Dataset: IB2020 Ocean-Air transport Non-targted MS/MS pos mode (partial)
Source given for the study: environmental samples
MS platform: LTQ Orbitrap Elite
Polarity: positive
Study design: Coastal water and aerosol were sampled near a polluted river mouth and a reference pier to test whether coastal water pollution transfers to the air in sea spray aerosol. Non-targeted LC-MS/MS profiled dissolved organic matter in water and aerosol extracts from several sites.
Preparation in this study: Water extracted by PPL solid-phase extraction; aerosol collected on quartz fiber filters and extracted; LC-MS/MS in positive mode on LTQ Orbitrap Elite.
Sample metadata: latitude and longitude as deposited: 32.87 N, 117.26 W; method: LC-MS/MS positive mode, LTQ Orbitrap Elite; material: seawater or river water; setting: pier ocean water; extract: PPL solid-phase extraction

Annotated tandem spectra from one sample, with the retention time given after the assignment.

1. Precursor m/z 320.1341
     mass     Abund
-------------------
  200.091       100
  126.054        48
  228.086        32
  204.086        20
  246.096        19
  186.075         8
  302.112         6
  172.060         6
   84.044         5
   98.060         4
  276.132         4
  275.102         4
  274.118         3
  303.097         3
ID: Ion formula C13H22NO8+; adduct and structure open. Confidence 0.97. RT = 1.21 min.
Peaks: m/z 246.096 C10H16NO6+ (loss of C3H6O2); m/z 228.086 C10H14NO5+ (loss of C3H8O3); m/z 204.086 C8H14NO5+ (loss of C5H8O3); m/z 200.091 C9H14NO4+ (loss of C4H8O4); m/z 186.075 C8H12NO4+ (loss of C5H10O4); m/z 172.060 C7H10NO4+ (loss of C6H12O4); m/z 126.054 C6H8NO2+ (loss of C7H14O6); m/z 98.060 C5H8NO+; m/z 84.044 C4H6NO+

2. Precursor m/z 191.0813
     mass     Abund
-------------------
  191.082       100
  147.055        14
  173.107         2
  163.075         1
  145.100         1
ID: Ion formula C10H11N2O2+; adduct and structure open. Confidence 0.99. RT = 3.12 min.
Peaks: m/z 191.082 C10H11N2O2+ (precursor); m/z 147.055 C8H7N2O+ (loss of C2H4O)
Ranked candidates for C10H10N2O2 [M+H]+: 3-(2-Hydroxyethyl)quinazolin-4(3H)-one, O=c1c2ccccc2ncn1CCO 22%; none of these 78%

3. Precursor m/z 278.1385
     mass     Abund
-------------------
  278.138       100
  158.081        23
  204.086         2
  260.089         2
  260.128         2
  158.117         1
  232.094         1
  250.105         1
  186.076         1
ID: Tentative composition C15H20NO4+. Confidence 0.85. RT = 2.08 min.
Peaks: m/z 278.138 C15H20NO4+ (precursor); m/z 260.128 C15H18NO3+ (loss of H2O); m/z 158.117 C8H16NO2+ (loss of C7H4O2); m/z 158.081 C7H12NO3+ (loss of C8H8O)

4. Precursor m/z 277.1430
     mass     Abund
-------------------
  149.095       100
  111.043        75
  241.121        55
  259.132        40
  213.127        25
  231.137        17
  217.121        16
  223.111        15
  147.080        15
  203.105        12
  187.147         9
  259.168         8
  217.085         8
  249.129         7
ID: Ion formula C16H21O4+; adduct and structure open. Confidence 0.99. RT = 6.70 min.
Peaks: m/z 259.132 C16H19O3+ (loss of H2O); m/z 241.121 C16H17O2+ (loss of 2 H2O); m/z 231.137 C15H19O2+ (loss of CH2O2); m/z 223.111 C16H15O+ (loss of 3 H2O); m/z 217.121 C14H17O2+ (loss of C2H4O2); m/z 217.085 C13H13O3+ (loss of C3H8O); m/z 213.127 C15H17O+ (loss of CH2O2 + H2O); m/z 203.105 C13H15O2+ (loss of C3H6O2); m/z 187.147 C14H19+ (loss of C2H2O4); m/z 149.095 C10H13O+ (loss of C6H8O3); m/z 147.080 C10H11O+ (loss of C6H10O3); m/z 111.043 C6H7O2+ (loss of C10H14O2)

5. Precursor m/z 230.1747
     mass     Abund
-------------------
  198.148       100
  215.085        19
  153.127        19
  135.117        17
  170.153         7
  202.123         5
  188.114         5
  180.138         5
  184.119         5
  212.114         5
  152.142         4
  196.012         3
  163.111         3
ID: Ion formula C12H24NO3+; adduct and structure open. Confidence 0.99. RT = 6.49 min.
Peaks: m/z 198.148 C11H20NO2+ (loss of CH4O); m/z 180.138 C11H18NO+ (loss of CH6O2); m/z 170.153 C10H20NO+ (loss of C2H4O2); m/z 153.127 C10H17O+ (loss of C2H7NO2); m/z 152.142 C10H18N+ (loss of C2H6O3); m/z 135.117 C10H15+ (loss of C2H9NO3)

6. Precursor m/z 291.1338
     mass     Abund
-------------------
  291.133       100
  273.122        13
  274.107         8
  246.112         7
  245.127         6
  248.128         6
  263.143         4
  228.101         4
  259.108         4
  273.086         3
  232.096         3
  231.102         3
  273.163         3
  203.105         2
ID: Ion formula C15H19N2O4+; adduct and structure open. Confidence 0.98. RT = 3.55 min.
Peaks: m/z 291.133 C15H19N2O4+ (precursor); m/z 274.107 C15H16NO4+ (loss of NH3); m/z 273.122 C15H17N2O3+ (loss of H2O); m/z 248.128 C14H18NO3+ (loss of HNCO); m/z 246.112 C14H16NO3+ (loss of CH3NO); m/z 245.127 C14H17N2O2+ (loss of CH2O2); m/z 232.096 C13H14NO3+ (loss of C2H5NO); m/z 228.101 C14H14NO2+ (loss of CH5NO2); m/z 203.105 C13H15O2+ (loss of C2H4N2O2)

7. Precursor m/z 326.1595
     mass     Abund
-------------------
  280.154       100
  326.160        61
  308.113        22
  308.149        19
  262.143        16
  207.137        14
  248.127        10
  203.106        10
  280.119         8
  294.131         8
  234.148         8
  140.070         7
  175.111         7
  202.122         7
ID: Ion C16H24NO6+, likely [M+H]+ of C16H23NO6; structure open. Confidence 0.95. RT = 3.58 min.
Peaks: m/z 326.160 C16H24NO6+ (precursor); m/z 280.154 C15H22NO4+ (loss of CH2O2); m/z 262.143 C15H20NO3+ (loss of CH2O2 + H2O); m/z 248.127 C14H18NO3+ (loss of C2H6O3); m/z 234.148 C14H20NO2+ (loss of C2H4O4); m/z 207.137 C13H19O2+ (loss of C3H5NO4); m/z 203.106 C13H15O2+ (loss of C3H9NO4); m/z 202.122 C13H16NO+ (loss of C3H8O5); m/z 175.111 C12H15O+ (loss of C4H9NO5); m/z 140.070 C7H10NO2+ (loss of C9H14O4)
Ranked candidates for C16H23NO6 [M+H]+: COC(=O)CC1C(C(C)=CC=CC(C)C(=O)O)CNC1C(=O)O (in silico) 9%; CC(=CC=CC(C)(C)C(=O)O)C1CNC(C(=O)O)C1CC(=O)O 6%; COC(=O)C(C)C=CC=C(C)C1CNC(C(=O)O)C1CC(=O)O (in silico) 3%; none of these 82%

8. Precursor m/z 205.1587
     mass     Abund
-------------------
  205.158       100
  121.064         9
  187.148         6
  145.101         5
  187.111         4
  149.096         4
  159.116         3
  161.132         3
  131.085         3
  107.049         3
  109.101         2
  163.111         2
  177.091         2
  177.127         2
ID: Ion formula C14H21O+; adduct and structure open. Confidence 1.00. RT = 7.55 min.
Peaks: m/z 205.158 C14H21O+ (precursor); m/z 187.148 C14H19+ (loss of H2O); m/z 177.127 C12H17O+ (loss of C2H4); m/z 163.111 C11H15O+ (loss of C3H6); m/z 161.132 C12H17+ (loss of C2H4O); m/z 159.116 C12H15+ (loss of C2H6O); m/z 149.096 C10H13O+ (loss of C4H8); m/z 145.101 C11H13+ (loss of C3H8O); m/z 131.085 C10H11+ (loss of C4H10O); m/z 121.064 C8H9O+ (loss of C6H12); m/z 109.101 C8H13+ (loss of C6H8O); m/z 107.049 C7H7O+ (loss of C7H14)

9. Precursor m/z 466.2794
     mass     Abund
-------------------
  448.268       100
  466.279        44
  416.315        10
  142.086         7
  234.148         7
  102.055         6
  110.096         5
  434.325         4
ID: Tentative composition C25H40NO7+. Confidence 0.70. RT = 6.61 min.
Peaks: m/z 466.279 C25H40NO7+ (precursor); m/z 448.268 C25H38NO6+ (loss of H2O); m/z 234.148 C14H20NO2+; m/z 142.086 C7H12NO2+; m/z 110.096 C7H12N+; m/z 102.055 C4H8NO2+

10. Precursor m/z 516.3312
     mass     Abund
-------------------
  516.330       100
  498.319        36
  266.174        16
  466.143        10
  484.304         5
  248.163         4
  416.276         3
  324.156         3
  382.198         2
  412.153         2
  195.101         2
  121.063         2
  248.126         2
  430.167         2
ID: Tentative composition C30H46NO6+. Confidence 0.78. RT = 6.50 min.
Peaks: m/z 516.330 C30H46NO6+ (precursor); m/z 498.319 C30H44NO5+ (loss of H2O); m/z 484.304 C29H42NO5+ (loss of CH4O); m/z 416.276 C25H38NO4+ (loss of C5H8O2); m/z 266.174 C15H24NO3+; m/z 248.163 C15H22NO2+; m/z 195.101 C11H15O3+

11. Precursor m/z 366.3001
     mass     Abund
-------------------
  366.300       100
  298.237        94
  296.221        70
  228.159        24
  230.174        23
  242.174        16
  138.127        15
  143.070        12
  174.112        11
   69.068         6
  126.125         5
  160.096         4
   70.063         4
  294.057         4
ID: Ion formula C22H40NO3+; adduct and structure open. Confidence 0.95. RT = 6.01 min.
Peaks: m/z 366.300 C22H40NO3+ (precursor); m/z 298.237 C17H32NO3+ (loss of C5H8); m/z 296.221 C17H30NO3+ (loss of C5H10); m/z 242.174 C13H24NO3+ (loss of C9H16); m/z 230.174 C12H24NO3+ (loss of C10H16); m/z 228.159 C12H22NO3+ (loss of C10H18); m/z 174.112 C8H16NO3+ (loss of C14H24); m/z 160.096 C7H14NO3+; m/z 143.070 C7H11O3+; m/z 138.127 C9H16N+

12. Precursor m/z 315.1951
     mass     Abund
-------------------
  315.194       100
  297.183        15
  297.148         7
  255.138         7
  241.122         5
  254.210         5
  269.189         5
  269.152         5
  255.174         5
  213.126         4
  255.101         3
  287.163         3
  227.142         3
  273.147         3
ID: Ion formula C20H27O3+; adduct and structure open. Confidence 0.99. RT = 7.70 min.
Peaks: m/z 315.194 C20H27O3+ (precursor); m/z 297.183 C20H25O2+ (loss of H2O); m/z 287.163 C18H23O3+ (loss of C2H4); m/z 273.147 C17H21O3+ (loss of C3H6); m/z 269.189 C19H25O+ (loss of CH2O2); m/z 269.152 C18H21O2+ (loss of C2H6O); m/z 255.174 C18H23O+ (loss of C2H4O2); m/z 255.138 C17H19O2+ (loss of C3H8O); m/z 241.122 C16H17O2+ (loss of C4H10O); m/z 227.142 C16H19O+ (loss of C4H8O2); m/z 213.126 C15H17O+ (loss of C5H10O2)

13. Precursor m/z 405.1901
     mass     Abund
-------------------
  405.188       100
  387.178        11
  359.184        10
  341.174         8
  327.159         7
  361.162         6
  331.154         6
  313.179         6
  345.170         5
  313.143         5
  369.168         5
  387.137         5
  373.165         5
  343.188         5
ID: Ion C22H29O7+, likely [M+H]+ of C22H28O7; structure open. Likely class: Prenol lipids. Confidence 0.90. RT = 6.05 min.
Peaks: m/z 405.188 C22H29O7+ (precursor); m/z 387.178 C22H27O6+ (loss of H2O); m/z 369.168 C22H25O5+ (loss of 2 H2O); m/z 361.162 C20H25O6+ (loss of C2H4O); m/z 359.184 C21H27O5+ (loss of CH2O2); m/z 343.188 C21H27O4+ (loss of CH2O3); m/z 341.174 C21H25O4+ (loss of CH2O2 + H2O); m/z 331.154 C19H23O5+ (loss of C3H6O2); m/z 327.159 C20H23O4+ (loss of C2H6O3); m/z 313.179 C20H25O3+ (loss of C2H4O4); m/z 313.143 C19H21O4+ (loss of C3H8O3)

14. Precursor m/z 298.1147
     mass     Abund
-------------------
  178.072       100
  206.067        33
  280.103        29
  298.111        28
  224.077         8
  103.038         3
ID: Ion formula C11H16N5O5+; adduct and structure open. Confidence 1.00. RT = 1.16 min.
Peaks: m/z 298.111 C11H16N5O5+ (precursor); m/z 280.103 C11H14N5O4+ (loss of H2O); m/z 224.077 C8H10N5O3+ (loss of C3H6O2); m/z 206.067 C8H8N5O2+ (loss of C3H8O3); m/z 178.072 C7H8N5O+ (loss of C4H8O4)

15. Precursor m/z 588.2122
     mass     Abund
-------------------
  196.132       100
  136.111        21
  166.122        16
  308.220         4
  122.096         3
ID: Precursor ion composition C22H38NO17+; no structure assigned. RT = 6.58 min.
Peaks: m/z 308.220 C18H30NO3+; m/z 196.132 C11H18NO2+; m/z 166.122 C10H16NO+; m/z 136.111 C9H14N+

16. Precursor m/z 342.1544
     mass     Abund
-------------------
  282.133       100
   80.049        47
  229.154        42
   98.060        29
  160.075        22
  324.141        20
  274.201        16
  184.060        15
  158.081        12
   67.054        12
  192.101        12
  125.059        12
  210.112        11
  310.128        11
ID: Ion formula C16H24NO7+; adduct and structure open. Confidence 0.99. RT = 3.53 min.
Peaks: m/z 310.128 C15H20NO6+ (loss of CH4O); m/z 282.133 C14H20NO5+ (loss of C2H4O2); m/z 210.112 C11H16NO3+ (loss of C5H8O4); m/z 192.101 C11H14NO2+ (loss of C5H10O5); m/z 184.060 C8H10NO4+ (loss of C8H14O3); m/z 160.075 C10H10NO+ (loss of C6H14O6); m/z 158.081 C7H12NO3+ (loss of C9H12O4); m/z 125.059 C7H9O2+; m/z 98.060 C5H8NO+; m/z 80.049 C5H6N+; m/z 67.054 C5H7+

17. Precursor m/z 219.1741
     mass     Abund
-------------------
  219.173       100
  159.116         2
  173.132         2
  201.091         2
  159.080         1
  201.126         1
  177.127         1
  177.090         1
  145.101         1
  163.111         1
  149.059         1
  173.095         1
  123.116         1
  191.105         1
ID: Ion formula C15H23O+; adduct and structure open. Confidence 1.00. RT = 6.58 min.
Peaks: m/z 219.173 C15H23O+ (precursor); m/z 177.127 C12H17O+ (loss of C3H6); m/z 173.132 C13H17+ (loss of C2H6O); m/z 163.111 C11H15O+ (loss of C4H8); m/z 159.116 C12H15+ (loss of C3H8O); m/z 145.101 C11H13+ (loss of C4H10O); m/z 123.116 C9H15+ (loss of C6H8O)

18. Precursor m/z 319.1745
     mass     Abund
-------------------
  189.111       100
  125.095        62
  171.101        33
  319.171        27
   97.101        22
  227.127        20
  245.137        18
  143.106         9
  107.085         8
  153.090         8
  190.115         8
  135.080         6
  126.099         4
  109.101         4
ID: Ion C15H27O7+, likely [M+H]+ of C15H26O7; structure open. Confidence 0.97. RT = 4.13 min.
Peaks: m/z 319.171 C15H27O7+ (precursor); m/z 245.137 C12H21O5+ (loss of C3H6O2); m/z 227.127 C12H19O4+ (loss of C3H8O3); m/z 189.111 C9H17O4+ (loss of C6H10O3); m/z 171.101 C9H15O3+ (loss of C6H12O4); m/z 153.090 C9H13O2+ (loss of C6H14O5); m/z 143.106 C8H15O2+ (loss of C7H12O5); m/z 135.080 C9H11O+ (loss of C6H16O6); m/z 125.095 C8H13O+ (loss of C7H14O6); m/z 107.085 C8H11+; m/z 97.101 C7H13+

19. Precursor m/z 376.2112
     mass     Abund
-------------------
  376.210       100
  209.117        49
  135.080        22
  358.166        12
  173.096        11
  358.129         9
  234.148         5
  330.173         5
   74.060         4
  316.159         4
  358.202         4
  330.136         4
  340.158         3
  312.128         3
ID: Ion C21H30NO5+, likely [M+H]+ of C21H29NO5; structure open. Likely class: Benzene and substituted derivatives. Confidence 0.98. RT = 4.71 min.
Peaks: m/z 376.210 C21H30NO5+ (precursor); m/z 234.148 C14H20NO2+ (loss of C7H10O3); m/z 209.117 C12H17O3+ (loss of C9H13NO2); m/z 173.096 C12H13O+; m/z 135.080 C9H11O+; m/z 74.060 C3H8NO+
Ranked candidates for C21H29NO5 [M+H]+: CC(C)(c1ccc(OCC(O)CN)cc1)c1ccc(OCC(O)CO)cc1 34%; none of these 66%

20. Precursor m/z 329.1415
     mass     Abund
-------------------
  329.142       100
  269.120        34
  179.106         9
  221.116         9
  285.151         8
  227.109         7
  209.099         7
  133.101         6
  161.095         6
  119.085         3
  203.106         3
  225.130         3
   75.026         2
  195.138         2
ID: Level 4: C16H25O5S+. RT = 3.09 min.
Peaks: m/z 329.142 C16H25O5S+ (precursor); m/z 285.151 C15H25O3S+ (loss of CO2); m/z 269.120 C14H21O3S+ (loss of C2H4O2); m/z 227.109 C12H19O2S+ (loss of C4H6O3); m/z 225.130 C13H21OS+ (loss of C3H4O4); m/z 221.116 C13H17O3+ (loss of C3H8O2S); m/z 209.099 C12H17OS+ (loss of C4H8O4); m/z 203.106 C13H15O2+ (loss of C3H10O3S); m/z 195.138 C12H19O2+ (loss of C4H6O3S); m/z 179.106 C11H15O2+ (loss of C5H10O3S); m/z 161.095 C11H13O+ (loss of C5H12O4S); m/z 133.101 C10H13+ (loss of C6H12O5S); m/z 119.085 C9H11+; m/z 75.026 C3H7S+

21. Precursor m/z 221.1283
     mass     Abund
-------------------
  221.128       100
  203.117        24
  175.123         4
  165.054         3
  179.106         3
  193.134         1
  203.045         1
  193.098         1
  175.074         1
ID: Ion C12H17N2O2+, likely [M+H]+ of C12H16N2O2; structure open. Confidence 0.78. RT = 2.05 min.
Peaks: m/z 221.128 C12H17N2O2+ (precursor); m/z 203.117 C12H15N2O+ (loss of H2O); m/z 179.106 C11H15O2+ (loss of CH2N2); m/z 175.123 C11H15N2+ (loss of CH2O2)
Ranked candidates for C12H16N2O2 [M+H]+: 4-(5,6,7,8-tetrahydro-1,8-naphthyridin-2-yl)butanoic acid, O=C(O)CCCc1ccc2c(n1)NCCC2 16%; none of these 84%

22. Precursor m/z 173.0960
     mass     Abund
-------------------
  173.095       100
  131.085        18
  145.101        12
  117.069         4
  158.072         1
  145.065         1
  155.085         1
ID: Ion formula C12H13O+; adduct and structure open. Confidence 1.00. RT = 7.40 min.
Peaks: m/z 173.095 C12H13O+ (precursor); m/z 155.085 C12H11+ (loss of H2O); m/z 145.101 C11H13+ (loss of CO); m/z 145.065 C10H9O+ (loss of C2H4); m/z 131.085 C10H11+ (loss of C2H2O); m/z 117.069 C9H9+ (loss of C3H4O)

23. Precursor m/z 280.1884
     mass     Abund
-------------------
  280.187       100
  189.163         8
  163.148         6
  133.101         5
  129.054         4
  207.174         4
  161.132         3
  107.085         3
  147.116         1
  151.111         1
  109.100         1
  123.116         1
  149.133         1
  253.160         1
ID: Ion C14H27NNaO3+, likely [M+Na]+ of C14H27NO3; structure open. Likely class: Fatty Acyls. Another ion of the same compound would help confirm this. Confidence 0.92. RT = 7.95 min.
Peaks: m/z 280.187 C14H27NNaO3+ (precursor); m/z 207.174 C14H23O+ (loss of H4NNaO2); m/z 189.163 C14H21+ (loss of H6NNaO3); m/z 163.148 C12H19+ (loss of C2H8NNaO3); m/z 161.132 C12H17+ (loss of C2H10NNaO3); m/z 151.111 C10H15O+ (loss of C4H12NNaO2); m/z 149.133 C11H17+ (loss of C3H10NNaO3); m/z 147.116 C11H15+ (loss of C3H12NNaO3); m/z 133.101 C10H13+ (loss of C4H14NNaO3); m/z 129.054 C6H9O3+ (loss of C8H18NNa); m/z 123.116 C9H15+ (loss of C5H12NNaO3); m/z 109.100 C8H13+ (loss of C6H14NNaO3); m/z 107.085 C8H11+ (loss of C6H16NNaO3)

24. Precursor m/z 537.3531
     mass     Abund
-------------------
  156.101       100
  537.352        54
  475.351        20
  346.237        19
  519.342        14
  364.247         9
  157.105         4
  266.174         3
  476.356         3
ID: Tentative composition C29H49N2O7+. Confidence 0.85. RT = 4.39 min.
Peaks: m/z 537.352 C29H49N2O7+ (precursor); m/z 519.342 C29H47N2O6+ (loss of H2O); m/z 475.351 C28H47N2O4+ (loss of CH2O3); m/z 364.247 C21H34NO4+ (loss of C8H15NO3); m/z 346.237 C21H32NO3+ (loss of C8H17NO4); m/z 156.101 C8H14NO2+

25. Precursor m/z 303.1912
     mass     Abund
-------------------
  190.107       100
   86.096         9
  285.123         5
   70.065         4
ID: Ion C14H27N2O5+, likely [M+H]+ of C14H26N2O5; structure open. Confidence 0.98. RT = 2.29 min.
Peaks: m/z 190.107 C8H16NO4+ (loss of C6H11NO); m/z 86.096 C5H12N+
Ranked candidates for C14H26N2O5 [M+H]+: CCC(C)C(N)C(=O)N1CCCC1C(=O)OCC(O)CO (in silico) 9%; CC(C)CC(N)C(=O)N1CCCC1C(=O)OCC(O)CO (in silico) 9%; none of these 82%

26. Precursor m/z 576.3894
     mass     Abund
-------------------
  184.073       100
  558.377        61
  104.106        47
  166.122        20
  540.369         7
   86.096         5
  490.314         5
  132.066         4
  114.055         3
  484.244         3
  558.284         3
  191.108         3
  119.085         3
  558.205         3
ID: The ion is best explained as C33H54NO7+. RT = 6.02 min.
Peaks: m/z 558.377 C33H52NO6+ (loss of H2O); m/z 490.314 C28H44NO6+ (loss of C5H10O); m/z 184.073 C9H12O4+•; m/z 166.122 C10H16NO+; m/z 104.106 C5H14NO+; m/z 86.096 C5H12N+

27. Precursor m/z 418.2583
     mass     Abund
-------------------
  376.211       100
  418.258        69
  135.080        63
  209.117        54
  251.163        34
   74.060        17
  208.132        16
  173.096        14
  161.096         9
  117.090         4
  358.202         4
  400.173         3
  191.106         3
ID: Ion C24H36NO5+, likely [M+H]+ of C24H35NO5; structure open. Likely class: Benzene and substituted derivatives. Confidence 0.99. RT = 6.27 min.
Peaks: m/z 418.258 C24H36NO5+ (precursor); m/z 376.211 C21H30NO5+ (loss of C3H6); m/z 251.163 C15H23O3+ (loss of C9H13NO2); m/z 209.117 C12H17O3+; m/z 208.132 C12H18NO2+; m/z 173.096 C12H13O+; m/z 161.096 C11H13O+; m/z 135.080 C9H11O+; m/z 117.090 C6H13O2+; m/z 74.060 C3H8NO+
Ranked candidates for C24H35NO5 [M+H]+: CC(C)OCC(O)COc1ccc(C(C)(C)c2ccc(OCC(O)CN)cc2)cc1 (in silico) 14%; none of these 86%

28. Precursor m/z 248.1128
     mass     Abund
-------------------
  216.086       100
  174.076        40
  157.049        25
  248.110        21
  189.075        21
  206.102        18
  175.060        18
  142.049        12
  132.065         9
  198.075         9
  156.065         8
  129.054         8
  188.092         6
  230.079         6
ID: Ion C10H18NO6+, likely [M+H]+ of C10H17NO6; structure open. Confidence 0.85. RT = 1.84 min.
Peaks: m/z 248.110 C10H18NO6+ (precursor); m/z 216.086 C9H14NO5+ (loss of CH4O); m/z 206.102 C8H16NO5+ (loss of C2H2O); m/z 198.075 C9H12NO4+ (loss of CH6O2); m/z 189.075 C8H13O5+ (loss of C2H5NO); m/z 175.060 C7H11O5+ (loss of C3H7NO); m/z 174.076 C7H12NO4+ (loss of C3H6O2); m/z 157.049 C7H9O4+ (loss of C3H9NO2); m/z 156.065 C7H10NO3+ (loss of C3H8O3); m/z 142.049 C6H8NO3+ (loss of C4H10O3); m/z 132.065 C5H10NO3+ (loss of C5H8O3); m/z 129.054 C6H9O3+ (loss of C4H9NO3)

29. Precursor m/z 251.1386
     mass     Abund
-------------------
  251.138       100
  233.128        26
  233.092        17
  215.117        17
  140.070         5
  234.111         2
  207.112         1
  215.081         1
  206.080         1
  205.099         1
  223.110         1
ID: Ion formula C13H19N2O3+; adduct and structure open. Confidence 1.00. RT = 2.42 min.
Peaks: m/z 251.138 C13H19N2O3+ (precursor); m/z 234.111 C13H16NO3+ (loss of NH3); m/z 233.128 C13H17N2O2+ (loss of H2O); m/z 215.117 C13H15N2O+ (loss of 2 H2O); m/z 207.112 C11H15N2O2+ (loss of C2H4O); m/z 140.070 C7H10NO2+ (loss of C6H9NO)

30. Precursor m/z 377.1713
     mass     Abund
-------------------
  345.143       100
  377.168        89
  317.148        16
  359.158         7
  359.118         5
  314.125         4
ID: Ion C19H25N2O6+, likely [M+H]+ of C19H24N2O6; structure open. Confidence 0.93. RT = 3.50 min.
Peaks: m/z 377.168 C19H25N2O6+ (precursor); m/z 359.158 C19H23N2O5+ (loss of H2O); m/z 345.143 C18H21N2O5+ (loss of CH4O); m/z 317.148 C17H21N2O4+ (loss of C2H4O2)
